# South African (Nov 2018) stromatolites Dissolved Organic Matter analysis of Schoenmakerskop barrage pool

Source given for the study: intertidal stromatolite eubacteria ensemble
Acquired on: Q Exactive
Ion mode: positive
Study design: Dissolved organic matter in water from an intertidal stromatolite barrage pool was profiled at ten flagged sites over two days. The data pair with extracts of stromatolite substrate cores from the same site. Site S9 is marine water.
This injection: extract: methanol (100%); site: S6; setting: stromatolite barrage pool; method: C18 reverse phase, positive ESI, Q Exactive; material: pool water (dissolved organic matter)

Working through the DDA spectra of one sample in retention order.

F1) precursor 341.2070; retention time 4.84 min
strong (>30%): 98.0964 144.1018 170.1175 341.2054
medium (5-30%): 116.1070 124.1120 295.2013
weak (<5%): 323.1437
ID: [M+H]+ of C17H28N2O5: Perindoprilat, CCCC(NC(C)C(=O)N1C(C(=O)O)CC2CCCCC21)C(=O)O, or an isomer much like it.
Candidates for C17H28N2O5 [M+H]+, with the chance of each: Perindoprilat, CCCC(NC(C)C(=O)N1C(C(=O)O)CC2CCCCC21)C(=O)O: 96% | not listed: 4%
Peak assignments: 98.0964 C6H12N+ | 116.1070 C6H14NO+ | 124.1120 C8H14N+ | 144.1018 C7H14NO2+ | 170.1175 C9H16NO2+ | 295.2013 C16H27N2O3+ (loss of CH2O2) | 341.2054 C17H29N2O5+ precursor

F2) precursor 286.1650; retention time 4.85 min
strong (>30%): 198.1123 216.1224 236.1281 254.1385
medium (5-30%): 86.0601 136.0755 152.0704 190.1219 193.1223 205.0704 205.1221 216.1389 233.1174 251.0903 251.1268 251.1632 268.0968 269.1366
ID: Ion formula C14H24NO5+; adduct and structure open.
Peak assignments: 86.0601 C4H8NO+ | 136.0755 C8H10NO+ | 152.0704 C8H10NO2+ | 190.1219 C12H16NO+ (loss of C2H8O4) | 193.1223 C12H17O2+ (loss of C2H7NO3) | 198.1123 C10H16NO3+ (loss of C4H8O2) | 205.1221 C13H17O2+ (loss of CH7NO3) | 216.1224 C10H18NO4+ (loss of C4H6O) | 233.1174 C14H17O3+ (loss of 2 H2O + NH3) | 236.1281 C13H18NO3+ (loss of CH6O2) | 251.1268 C14H19O4+ (loss of H2O + NH3) | 254.1385 C13H20NO4+ (loss of CH4O)

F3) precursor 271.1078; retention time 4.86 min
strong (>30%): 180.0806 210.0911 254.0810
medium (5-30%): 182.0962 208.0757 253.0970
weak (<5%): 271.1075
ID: [M+H]+ of 10,11-Dihydro-10,11-dihydroxycarbamazepine (C15H14N2O3); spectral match. NC(=O)N1c2ccccc2C(O)C(O)c2ccccc21.
Peak assignments: 180.0806 C13H10N+ (loss of C2H5NO3) | 182.0962 C13H12N+ (loss of C2H3NO3) | 208.0757 C14H10NO+ (loss of CH5NO2) | 210.0911 C14H12NO+ (loss of CH3NO2) | 253.0970 C15H13N2O2+ (loss of H2O) | 254.0810 C15H12NO3+ (loss of NH3) | 271.1075 C15H15N2O3+ precursor

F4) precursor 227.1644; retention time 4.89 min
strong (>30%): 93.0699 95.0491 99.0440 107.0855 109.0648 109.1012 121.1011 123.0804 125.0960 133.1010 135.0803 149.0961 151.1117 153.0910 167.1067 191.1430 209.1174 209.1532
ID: Likely formula C13H22O3 ([M+H]+, ion C13H23O3+).
Candidates for C13H22O3 [M+H]+, with the chance of each: 6,6-dimethyl-2,5,10-undecanetrione, CC(=O)CCCC(C)(C)C(=O)CCC(C)=O: 19% | not listed: 81%
Peak assignments: 93.0699 C7H9+ | 95.0491 C6H7O+ | 99.0440 C5H7O2+ | 107.0855 C8H11+ | 109.0648 C7H9O+ | 109.1012 C8H13+ | 125.0960 C8H13O+ | 149.0961 C10H13O+ (loss of C3H10O2) | 151.1117 C10H15O+ (loss of C3H8O2) | 153.0910 C9H13O2+ (loss of C4H10O) | 167.1067 C10H15O2+ (loss of C3H8O) | 191.1430 C13H19O+ (loss of 2 H2O) | 209.1532 C13H21O2+ (loss of H2O)

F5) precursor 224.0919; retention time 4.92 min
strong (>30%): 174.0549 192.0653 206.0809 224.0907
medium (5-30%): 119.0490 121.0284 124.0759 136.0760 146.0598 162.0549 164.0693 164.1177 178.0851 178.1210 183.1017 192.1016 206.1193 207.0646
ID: Likely formula C11H13NO4 ([M+H]+, ion C11H14NO4+).
Candidates for C11H13NO4 [M+H]+, with the chance of each: COC(=O)C1=CNC2OCC3(O)C=CC1C23: 22% | COC(=O)C(CO)N=Cc1ccc(O)cc1: 9% | COC(=O)C(CO)N=Cc1ccccc1O: 5% | not listed: 64%
Peak assignments: 119.0490 C8H7O+ | 121.0284 C7H5O2+ | 124.0759 C7H10NO+ | 136.0760 C8H10NO+ (loss of C3H4O3) | 146.0598 C9H8NO+ (loss of C2H6O3) | 162.0549 C9H8NO2+ (loss of C2H6O2) | 174.0549 C10H8NO2+ (loss of CH6O2) | 192.0653 C10H10NO3+ (loss of CH4O) | 206.0809 C11H12NO3+ (loss of H2O) | 207.0646 C11H11O4+ (loss of NH3) | 224.0907 C11H14NO4+ precursor

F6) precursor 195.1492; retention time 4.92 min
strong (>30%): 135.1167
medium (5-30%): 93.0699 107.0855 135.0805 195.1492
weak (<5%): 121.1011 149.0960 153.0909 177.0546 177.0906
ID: Ion formula C11H19N2O+; adduct and structure open.
Peak assignments: 93.0699 C7H9+ | 107.0855 C8H11+ (loss of C3H8N2O) | 135.1167 C10H15+ (loss of CH4N2O) | 149.0960 C10H13O+ (loss of CH6N2) | 195.1492 C11H19N2O+ precursor

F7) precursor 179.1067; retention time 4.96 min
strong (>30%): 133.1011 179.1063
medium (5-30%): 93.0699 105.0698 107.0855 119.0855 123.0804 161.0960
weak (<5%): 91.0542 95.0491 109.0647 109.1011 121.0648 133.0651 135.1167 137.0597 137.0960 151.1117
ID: Ion formula C11H15O2+; adduct and structure open. May be an in-source fragment.
Peak assignments: 91.0542 C7H7+ (loss of C4H8O2) | 93.0699 C7H9+ (loss of C4H6O2) | 95.0491 C6H7O+ (loss of C5H8O) | 105.0698 C8H9+ (loss of C3H6O2) | 107.0855 C8H11+ (loss of C3H4O2) | 109.0647 C7H9O+ (loss of C4H6O) | 109.1011 C8H13+ (loss of C3H2O2) | 119.0855 C9H11+ (loss of C2H4O2) | 121.0648 C8H9O+ (loss of C3H6O) | 133.0651 C9H9O+ (loss of C2H6O) | 135.1167 C10H15+ (loss of CO2) | 137.0597 C8H9O2+ (loss of C3H6) | 137.0960 C9H13O+ (loss of C2H2O) | 151.1117 C10H15O+ (loss of CO) | 161.0960 C11H13O+ (loss of H2O) | 179.1063 C11H15O2+ precursor

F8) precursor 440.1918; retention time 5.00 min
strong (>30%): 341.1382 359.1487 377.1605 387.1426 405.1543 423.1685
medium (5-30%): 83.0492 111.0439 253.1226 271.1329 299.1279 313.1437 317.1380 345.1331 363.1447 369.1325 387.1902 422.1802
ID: Likely formula C21H26O9 ([M+NH4]+, ion C21H30NO9+).
Peak assignments: 83.0492 C5H7O+ | 111.0439 C6H7O2+ | 271.1329 C17H19O3+ | 299.1279 C18H19O4+ | 313.1437 C19H21O4+ | 317.1380 C18H21O5+ | 341.1382 C20H21O5+ (loss of CH9NO4) | 345.1331 C19H21O6+ (loss of C2H9NO3) | 359.1487 C20H23O6+ (loss of CH7NO3) | 363.1447 C19H23O7+ (loss of C2H7NO2) | 369.1325 C21H21O6+ (loss of H9NO3) | 377.1605 C20H25O7+ (loss of CH5NO2) | 387.1426 C21H23O7+ (loss of 2 H2O + NH3) | 405.1543 C21H25O8+ (loss of H2O + NH3) | 422.1802 C21H28NO8+ (loss of H2O)

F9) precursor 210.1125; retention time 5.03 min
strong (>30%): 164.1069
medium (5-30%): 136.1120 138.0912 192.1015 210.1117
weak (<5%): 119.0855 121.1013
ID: Likely formula C11H15NO3 ([M+H]+, ion C11H16NO3+).
Peak assignments: 136.1120 C9H14N+ (loss of C2H2O3) | 138.0912 C8H12NO+ (loss of C3H4O2) | 164.1069 C10H14NO+ (loss of CH2O2) | 192.1015 C11H14NO2+ (loss of H2O) | 210.1117 C11H16NO3+ precursor

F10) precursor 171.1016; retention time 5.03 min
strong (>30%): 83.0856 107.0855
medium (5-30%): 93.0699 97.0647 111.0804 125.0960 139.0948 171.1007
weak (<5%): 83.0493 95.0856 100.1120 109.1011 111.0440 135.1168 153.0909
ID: Ion formula C9H15O3+; adduct and structure open. Class: Lactones.
Peak assignments: 83.0856 C6H11+ (loss of C3H4O3) | 93.0699 C7H9+ (loss of C2H6O3) | 97.0647 C6H9O+ (loss of C3H6O2) | 107.0855 C8H11+ (loss of CH2O2 + H2O) | 111.0440 C6H7O2+ (loss of C3H8O) | 111.0804 C7H11O+ (loss of C2H4O2) | 125.0960 C8H13O+ (loss of CH2O2) | 153.0909 C9H13O2+ (loss of H2O) | 171.1007 C9H15O3+ precursor

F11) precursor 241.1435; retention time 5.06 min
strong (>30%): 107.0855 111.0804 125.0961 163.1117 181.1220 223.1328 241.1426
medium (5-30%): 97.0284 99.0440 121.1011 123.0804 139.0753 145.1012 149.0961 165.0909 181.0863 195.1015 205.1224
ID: Likely formula C13H20O4 ([M+H]+, ion C13H21O4+).
Peak assignments: 97.0284 C5H5O2+ | 99.0440 C5H7O2+ | 107.0855 C8H11+ | 111.0804 C7H11O+ | 125.0961 C8H13O+ | 139.0753 C8H11O2+ | 145.1012 C11H13+ (loss of C2H8O4) | 149.0961 C10H13O+ (loss of C3H8O3) | 163.1117 C11H15O+ (loss of C2H6O3) | 165.0909 C10H13O2+ (loss of C3H8O2) | 181.0863 C10H13O3+ (loss of C3H8O) | 181.1220 C11H17O2+ (loss of C2H4O2) | 195.1015 C11H15O3+ (loss of C2H6O) | 205.1224 C13H17O2+ (loss of 2 H2O) | 223.1328 C13H19O3+ (loss of H2O) | 241.1426 C13H21O4+ precursor

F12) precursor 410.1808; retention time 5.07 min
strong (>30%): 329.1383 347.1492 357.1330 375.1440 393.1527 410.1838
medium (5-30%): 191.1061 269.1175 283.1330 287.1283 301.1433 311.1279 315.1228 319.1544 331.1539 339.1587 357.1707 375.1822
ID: Likely formula C20H24O8 ([M+NH4]+, ion C20H28NO8+).
Peak assignments: 191.1061 C12H15O2+ | 269.1175 C17H17O3+ | 283.1330 C18H19O3+ | 287.1283 C17H19O4+ | 301.1433 C18H21O4+ | 311.1279 C19H19O4+ (loss of CH9NO4) | 315.1228 C18H19O5+ (loss of C2H9NO3) | 319.1544 C18H23O5+ (loss of C2H5NO3) | 329.1383 C19H21O5+ (loss of CH7NO3) | 331.1539 C19H23O5+ (loss of CH5NO3) | 347.1492 C19H23O6+ (loss of CH5NO2) | 357.1330 C20H21O6+ (loss of 2 H2O + NH3) | 375.1440 C20H23O7+ (loss of H2O + NH3) | 410.1838 C20H28NO8+ precursor

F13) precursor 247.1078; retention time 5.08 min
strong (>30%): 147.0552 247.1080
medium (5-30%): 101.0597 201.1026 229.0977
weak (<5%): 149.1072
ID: Likely formula C13H14N2O3 ([M+H]+, ion C13H15N2O3+).
Candidates for C13H14N2O3 [M+H]+, with the chance of each: 5-(4-oxoquinazolin-3-yl)pentanoic acid, O=C(O)CCCCn1cnc2ccccc2c1=O: 6% | 2,2-dimethyl-3-(4-oxoquinazolin-3-yl)propanoic acid, CC(C)(Cn1cnc2ccccc2c1=O)C(=O)O: 4% | not listed: 90%
Peak assignments: 101.0597 C5H9O2+ | 147.0552 C8H7N2O+ | 201.1026 C12H13N2O+ (loss of CH2O2) | 229.0977 C13H13N2O2+ (loss of H2O) | 247.1080 C13H15N2O3+ precursor

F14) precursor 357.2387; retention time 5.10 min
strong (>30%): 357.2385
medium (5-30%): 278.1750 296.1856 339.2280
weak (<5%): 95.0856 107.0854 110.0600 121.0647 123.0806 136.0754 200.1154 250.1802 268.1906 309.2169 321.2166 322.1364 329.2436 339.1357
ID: Ion formula C18H33N2O5+; adduct and structure open.
Peak assignments: 95.0856 C7H11+ | 110.0600 C6H8NO+ | 121.0647 C8H9O+ | 136.0754 C8H10NO+ | 250.1802 C15H24NO2+ | 268.1906 C15H26NO3+ (loss of C3H7NO2) | 278.1750 C16H24NO3+ (loss of C2H9NO2) | 296.1856 C16H26NO4+ (loss of C2H7NO) | 309.2169 C17H29N2O3+ (loss of CH4O2) | 321.2166 C18H29N2O3+ (loss of 2 H2O) | 329.2436 C17H33N2O4+ (loss of CO) | 339.2280 C18H31N2O4+ (loss of H2O) | 357.2385 C18H33N2O5+ precursor

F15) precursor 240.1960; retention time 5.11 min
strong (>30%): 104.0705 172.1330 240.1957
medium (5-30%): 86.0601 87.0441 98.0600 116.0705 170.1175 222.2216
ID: Likely formula C14H25NO2 ([M+H]+, ion C14H26NO2+).
Candidates for C14H25NO2 [M+H]+, with the chance of each: CC(C)=CCN(CC=C(C)C)CCCC(=O)O (in silico): 14% | not listed: 86%
Peak assignments: 86.0601 C4H8NO+ | 87.0441 C4H7O2+ | 98.0600 C5H8NO+ | 104.0705 C4H10NO2+ | 116.0705 C5H10NO2+ | 170.1175 C9H16NO2+ (loss of C5H10) | 172.1330 C9H18NO2+ (loss of C5H8) | 240.1957 C14H26NO2+ precursor

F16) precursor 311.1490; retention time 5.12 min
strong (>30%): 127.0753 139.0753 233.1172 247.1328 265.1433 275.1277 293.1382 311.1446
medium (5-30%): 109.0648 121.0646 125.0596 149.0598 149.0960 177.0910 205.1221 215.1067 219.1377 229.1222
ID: Likely formula C16H22O6 ([M+H]+, ion C16H23O6+).
Peak assignments: 109.0648 C7H9O+ | 121.0646 C8H9O+ | 125.0596 C7H9O2+ | 127.0753 C7H11O2+ | 139.0753 C8H11O2+ | 149.0598 C9H9O2+ | 149.0960 C10H13O+ | 177.0910 C11H13O2+ | 205.1221 C13H17O2+ | 215.1067 C14H15O2+ (loss of C2H8O4) | 219.1377 C14H19O2+ (loss of C2H4O4) | 229.1222 C15H17O2+ (loss of CH6O4) | 233.1172 C14H17O3+ (loss of C2H6O3) | 247.1328 C15H19O3+ (loss of CH2O2 + H2O) | 265.1433 C15H21O4+ (loss of CH2O2) | 275.1277 C16H19O4+ (loss of 2 H2O) | 293.1382 C16H21O5+ (loss of H2O)

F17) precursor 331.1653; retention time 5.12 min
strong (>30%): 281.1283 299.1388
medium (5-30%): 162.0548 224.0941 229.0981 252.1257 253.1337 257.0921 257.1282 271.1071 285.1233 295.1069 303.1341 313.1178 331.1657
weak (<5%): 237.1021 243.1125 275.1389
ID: Likely formula C18H22N2O4 ([M+H]+, ion C18H23N2O4+).
Peak assignments: 162.0548 C9H8NO2+ | 237.1021 C15H13N2O+ (loss of C3H10O3) | 243.1125 C14H15N2O2+ (loss of C4H8O2) | 252.1257 C16H16N2O+• | 253.1337 C16H17N2O+ (loss of C2H6O3) | 257.0921 C14H13N2O3+ (loss of C4H10O) | 257.1282 C15H17N2O2+ (loss of C3H6O2) | 271.1071 C15H15N2O3+ (loss of C3H8O) | 275.1389 C15H19N2O3+ (loss of C3H4O) | 281.1283 C17H17N2O2+ (loss of CH6O2) | 285.1233 C16H17N2O3+ (loss of C2H6O) | 299.1388 C17H19N2O3+ (loss of CH4O) | 303.1341 C16H19N2O4+ (loss of C2H4) | 331.1657 C18H23N2O4+ precursor

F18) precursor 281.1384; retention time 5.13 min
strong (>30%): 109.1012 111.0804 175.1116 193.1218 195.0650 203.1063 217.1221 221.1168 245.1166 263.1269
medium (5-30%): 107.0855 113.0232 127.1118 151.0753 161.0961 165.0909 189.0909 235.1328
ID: Likely formula C15H20O5 ([M+H]+, ion C15H21O5+).
Peak assignments: 107.0855 C8H11+ | 109.1012 C8H13+ | 111.0804 C7H11O+ | 113.0232 C5H5O3+ | 127.1118 C8H15O+ | 151.0753 C9H11O2+ | 161.0961 C11H13O+ | 165.0909 C10H13O2+ | 175.1116 C12H15O+ | 189.0909 C12H13O2+ (loss of C3H8O3) | 193.1218 C12H17O2+ (loss of C3H4O3) | 195.0650 C10H11O4+ (loss of C5H10O) | 203.1063 C13H15O2+ (loss of C2H6O3) | 217.1221 C14H17O2+ (loss of CH2O2 + H2O) | 221.1168 C13H17O3+ (loss of C2H4O2) | 235.1328 C14H19O3+ (loss of CH2O2) | 245.1166 C15H17O3+ (loss of 2 H2O) | 263.1269 C15H19O4+ (loss of H2O)

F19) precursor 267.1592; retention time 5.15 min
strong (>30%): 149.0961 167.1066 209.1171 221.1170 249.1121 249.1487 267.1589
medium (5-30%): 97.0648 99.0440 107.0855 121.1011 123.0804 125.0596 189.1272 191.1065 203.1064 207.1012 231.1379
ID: Ion formula C15H23O4+; adduct and structure open.
Peak assignments: 97.0648 C6H9O+ | 99.0440 C5H7O2+ | 107.0855 C8H11+ | 125.0596 C7H9O2+ | 149.0961 C10H13O+ | 167.1066 C10H15O2+ | 189.1272 C13H17O+ (loss of C2H6O3) | 191.1065 C12H15O2+ (loss of C3H8O2) | 203.1064 C13H15O2+ (loss of C2H8O2) | 207.1012 C12H15O3+ (loss of C3H8O) | 209.1171 C12H17O3+ (loss of C3H6O) | 221.1170 C13H17O3+ (loss of C2H6O) | 231.1379 C15H19O2+ (loss of 2 H2O) | 249.1487 C15H21O3+ (loss of H2O) | 267.1589 C15H23O4+ precursor

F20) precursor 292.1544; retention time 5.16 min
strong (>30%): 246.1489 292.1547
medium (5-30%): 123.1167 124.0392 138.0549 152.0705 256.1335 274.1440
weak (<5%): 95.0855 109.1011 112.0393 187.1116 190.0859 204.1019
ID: Likely formula C16H21NO4 ([M+H]+, ion C16H22NO4+).
Peak assignments: 123.1167 C9H15+ | 124.0392 C6H6NO2+ | 138.0549 C7H8NO2+ | 152.0705 C8H10NO2+ | 246.1489 C15H20NO2+ (loss of CH2O2) | 256.1335 C16H18NO2+ (loss of 2 H2O) | 274.1440 C16H20NO3+ (loss of H2O) | 292.1547 C16H22NO4+ precursor

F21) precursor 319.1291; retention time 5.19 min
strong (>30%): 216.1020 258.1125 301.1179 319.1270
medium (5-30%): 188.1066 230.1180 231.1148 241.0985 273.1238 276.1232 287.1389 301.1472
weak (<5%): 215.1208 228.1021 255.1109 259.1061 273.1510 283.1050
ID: Ion formula C16H19N2O5+; adduct and structure open.
Peak assignments: 188.1066 C12H14NO+ | 216.1020 C13H14NO2+ | 230.1180 C14H16NO2+ (loss of C2H3NO3) | 258.1125 C15H16NO3+ (loss of CH3NO2) | 273.1238 C15H17N2O3+ (loss of CH2O2) | 276.1232 C15H18NO4+ (loss of HNCO) | 301.1179 C16H17N2O4+ (loss of H2O) | 319.1270 C16H19N2O5+ precursor

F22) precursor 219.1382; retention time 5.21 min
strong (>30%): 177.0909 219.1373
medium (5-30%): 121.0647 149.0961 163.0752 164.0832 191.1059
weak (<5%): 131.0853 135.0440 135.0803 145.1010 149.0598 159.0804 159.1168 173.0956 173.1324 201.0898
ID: Ion formula C14H19O2+; adduct and structure open.
Candidates for C14H18O2 [M+H]+, with the chance of each: 2,2,7,7-tetramethyl-3,6-dihydrofuro[3,2-g][1]benzofuran, CC1(C)Cc2ccc3c(c2O1)OC(C)(C)C3: 6% | 3,8-dimethyl-2,3,4,7,8,9-hexahydropyrano[2,3-g]chromene, CC1COc2cc3c(cc2C1)OCC(C)C3: 5% | 2,2-dimethyl-7-(2-methylprop-2-enoxy)-3H-1-benzofuran, C=C(C)COc1cccc2c1OC(C)(C)C2: 4% | not listed: 85%
Peak assignments: 121.0647 C8H9O+ (loss of C6H10O) | 131.0853 C10H11+ (loss of C4H8O2) | 135.0440 C8H7O2+ (loss of C6H12) | 145.1010 C11H13+ (loss of C3H6O2) | 149.0598 C9H9O2+ (loss of C5H10) | 149.0961 C10H13O+ (loss of C4H6O) | 159.0804 C11H11O+ (loss of C3H8O) | 159.1168 C12H15+ (loss of C2H4O2) | 163.0752 C10H11O2+ (loss of C4H8) | 164.0832 C10H12O2+• | 173.0956 C12H13O+ (loss of C2H6O) | 177.0909 C11H13O2+ (loss of C3H6) | 191.1059 C12H15O2+ (loss of C2H4) | 219.1373 C14H19O2+ precursor

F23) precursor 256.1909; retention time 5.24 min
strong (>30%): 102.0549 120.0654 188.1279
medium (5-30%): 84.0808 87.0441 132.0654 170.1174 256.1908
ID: Ion formula C14H26NO3+; adduct and structure open.
Peak assignments: 84.0808 C5H10N+ | 87.0441 C4H7O2+ | 102.0549 C4H8NO2+ | 120.0654 C4H10NO3+ | 132.0654 C5H10NO3+ | 170.1174 C9H16NO2+ (loss of C5H10O) | 188.1279 C9H18NO3+ (loss of C5H8) | 256.1908 C14H26NO3+ precursor

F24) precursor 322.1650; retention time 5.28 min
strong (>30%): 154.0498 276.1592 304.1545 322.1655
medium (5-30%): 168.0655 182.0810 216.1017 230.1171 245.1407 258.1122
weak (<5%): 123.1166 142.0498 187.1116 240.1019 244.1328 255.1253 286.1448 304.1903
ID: Likely formula C17H23NO5 ([M+H]+, ion C17H24NO5+).
Peak assignments: 123.1166 C9H15+ | 142.0498 C6H8NO3+ | 154.0498 C7H8NO3+ | 168.0655 C8H10NO3+ | 182.0810 C9H12NO3+ | 187.1116 C13H15O+ | 216.1017 C13H14NO2+ | 230.1171 C14H16NO2+ (loss of C3H8O3) | 240.1019 C15H14NO2+ (loss of C2H10O3) | 244.1328 C15H18NO2+ (loss of C2H6O3) | 258.1122 C15H16NO3+ (loss of C2H8O2) | 276.1592 C16H22NO3+ (loss of CH2O2) | 304.1545 C17H22NO4+ (loss of H2O) | 322.1655 C17H24NO5+ precursor

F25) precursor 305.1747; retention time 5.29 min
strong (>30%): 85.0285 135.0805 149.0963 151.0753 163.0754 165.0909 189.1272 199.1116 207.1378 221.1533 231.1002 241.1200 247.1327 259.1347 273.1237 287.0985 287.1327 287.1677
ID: Ion formula C18H25O4+; adduct and structure open.
Peak assignments: 85.0285 C4H5O2+ | 149.0963 C10H13O+ | 151.0753 C9H11O2+ | 163.0754 C10H11O2+ | 165.0909 C10H13O2+ | 189.1272 C13H17O+ | 199.1116 C14H15O+ | 207.1378 C13H19O2+ (loss of C5H6O2) | 221.1533 C14H21O2+ (loss of C4H4O2) | 247.1327 C15H19O3+ (loss of C3H6O)

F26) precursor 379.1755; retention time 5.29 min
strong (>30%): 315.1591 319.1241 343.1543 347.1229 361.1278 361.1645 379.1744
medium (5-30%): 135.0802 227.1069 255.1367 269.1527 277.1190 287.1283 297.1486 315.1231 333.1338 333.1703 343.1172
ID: Likely formula C20H26O7 ([M+H]+, ion C20H27O7+).
Peak assignments: 227.1069 C15H15O2+ | 269.1527 C18H21O2+ | 287.1283 C17H19O4+ (loss of C3H8O3) | 297.1486 C19H21O3+ (loss of CH6O4) | 315.1231 C18H19O5+ (loss of C2H8O2) | 315.1591 C19H23O4+ (loss of CH2O2 + H2O) | 333.1338 C18H21O6+ (loss of C2H6O) | 333.1703 C19H25O5+ (loss of CH2O2) | 343.1543 C20H23O5+ (loss of 2 H2O) | 361.1645 C20H25O6+ (loss of H2O) | 379.1744 C20H27O7+ precursor

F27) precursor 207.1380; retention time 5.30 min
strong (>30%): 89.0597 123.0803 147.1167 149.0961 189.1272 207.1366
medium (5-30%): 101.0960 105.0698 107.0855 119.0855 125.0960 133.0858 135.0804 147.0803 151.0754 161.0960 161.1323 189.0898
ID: Ion formula C13H19O2+; adduct and structure open.
Peak assignments: 101.0960 C6H13O+ | 105.0698 C8H9+ | 107.0855 C8H11+ | 119.0855 C9H11+ (loss of C4H8O2) | 125.0960 C8H13O+ (loss of C5H6O) | 147.0803 C10H11O+ (loss of C3H8O) | 147.1167 C11H15+ (loss of C2H4O2) | 149.0961 C10H13O+ (loss of C3H6O) | 151.0754 C9H11O2+ (loss of C4H8) | 161.0960 C11H13O+ (loss of C2H6O) | 161.1323 C12H17+ (loss of CH2O2) | 189.1272 C13H17O+ (loss of H2O) | 207.1366 C13H19O2+ precursor

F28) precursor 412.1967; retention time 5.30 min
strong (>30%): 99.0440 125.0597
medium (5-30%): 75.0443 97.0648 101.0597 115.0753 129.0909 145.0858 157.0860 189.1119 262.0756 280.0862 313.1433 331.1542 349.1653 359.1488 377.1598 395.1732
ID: Likely formula C20H26O8 ([M+NH4]+, ion C20H30NO8+).
Peak assignments: 75.0443 C3H7O2+ | 97.0648 C6H9O+ | 99.0440 C5H7O2+ | 101.0597 C5H9O2+ | 115.0753 C6H11O2+ | 125.0597 C7H9O2+ | 129.0909 C7H13O2+ | 145.0858 C7H13O3+ | 157.0860 C8H13O3+ | 189.1119 C9H17O4+ | 313.1433 C19H21O4+ (loss of CH9NO4) | 331.1542 C19H23O5+ (loss of CH7NO3) | 349.1653 C19H25O6+ (loss of CH5NO2) | 359.1488 C20H23O6+ (loss of 2 H2O + NH3) | 377.1598 C20H25O7+ (loss of H2O + NH3)

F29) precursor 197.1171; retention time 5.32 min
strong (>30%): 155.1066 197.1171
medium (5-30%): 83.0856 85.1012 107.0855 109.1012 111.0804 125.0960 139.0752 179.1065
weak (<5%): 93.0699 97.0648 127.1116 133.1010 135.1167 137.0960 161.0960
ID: Ion formula C11H17O3+; adduct and structure open.
Peak assignments: 83.0856 C6H11+ | 85.1012 C6H13+ | 93.0699 C7H9+ | 107.0855 C8H11+ (loss of C3H6O3) | 109.1012 C8H13+ (loss of C3H4O3) | 111.0804 C7H11O+ (loss of C4H6O2) | 125.0960 C8H13O+ (loss of C3H4O2) | 137.0960 C9H13O+ (loss of C2H4O2) | 139.0752 C8H11O2+ (loss of C3H6O) | 155.1066 C9H15O2+ (loss of C2H2O) | 179.1065 C11H15O2+ (loss of H2O) | 197.1171 C11H17O3+ precursor
